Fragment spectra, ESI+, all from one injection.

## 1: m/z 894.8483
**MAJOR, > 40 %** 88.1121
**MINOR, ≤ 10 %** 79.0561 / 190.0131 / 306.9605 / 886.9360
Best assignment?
Ion formula C56H112NO6+; adduct and structure open. Class: Glycerolipids.

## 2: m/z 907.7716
**MAJOR, > 40 %** 907.7724 [C57H104NaO6+ precursor]
**MODERATE, 10–40 %** 625.5159 [C39H70NaO4+]
**MINOR, ≤ 10 %** 74.0966 / 95.0856 [C7H11+] / 538.8353 / 599.5040 / 603.5375 [C39H71O4+] / 623.5102 / 651.5274 / 889.6699
Best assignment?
Best ion formula, uncertain: C57H104NaO6+.

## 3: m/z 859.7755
**MAJOR, > 40 %** 577.5206 [C37H69O4+] / 603.5314
**MODERATE, 10–40 %** 83.0854 [C6H11+] / 99.0383 / 99.1172 [C7H15+] / 110.9273 / 151.8435 / 313.2760
Best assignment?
Best ion formula, uncertain: C55H103O6+.

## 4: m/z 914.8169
**MAJOR, > 40 %** 81.0695 [C6H9+] / 102.0887 / 119.0378 / 199.8282 / 202.1001 / 346.8125 / 603.5309 / 615.5345 [C40H71O4+] / 746.3579
**MODERATE, 10–40 %** 274.2980
What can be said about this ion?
Lipid: TG 55:4 (C58H104O6, [M+NH4]+).

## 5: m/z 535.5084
**MAJOR, > 40 %** 57.0702 [C4H9+] / 71.0857 [C5H11+] / 85.1012 [C6H13+] / 535.5083 [C35H67O3+ precursor]
**MODERATE, 10–40 %** 57.0338 [C3H5O+] / 69.0700 [C5H9+] / 81.0697 [C6H9+] / 83.0855 [C6H11+] / 97.1012 [C7H13+]
**MINOR, ≤ 10 %** 111.1164 [C8H15+]
What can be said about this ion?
Formula only (level 4): ion C35H67O3+; adduct uncertain.

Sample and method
Sample origin: Homo sapiens
Mass spectrometer: Thermo Q Exactive Orbitrap
Study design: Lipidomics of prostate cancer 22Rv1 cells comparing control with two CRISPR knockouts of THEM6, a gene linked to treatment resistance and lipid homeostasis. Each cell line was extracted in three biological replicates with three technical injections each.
Strain: 22Rv1
Genotype: wild type control
Material: prostate cancer cells
Extract: butanol-methanol 1:1
This injection: condition: 22rv1_CTL
Title: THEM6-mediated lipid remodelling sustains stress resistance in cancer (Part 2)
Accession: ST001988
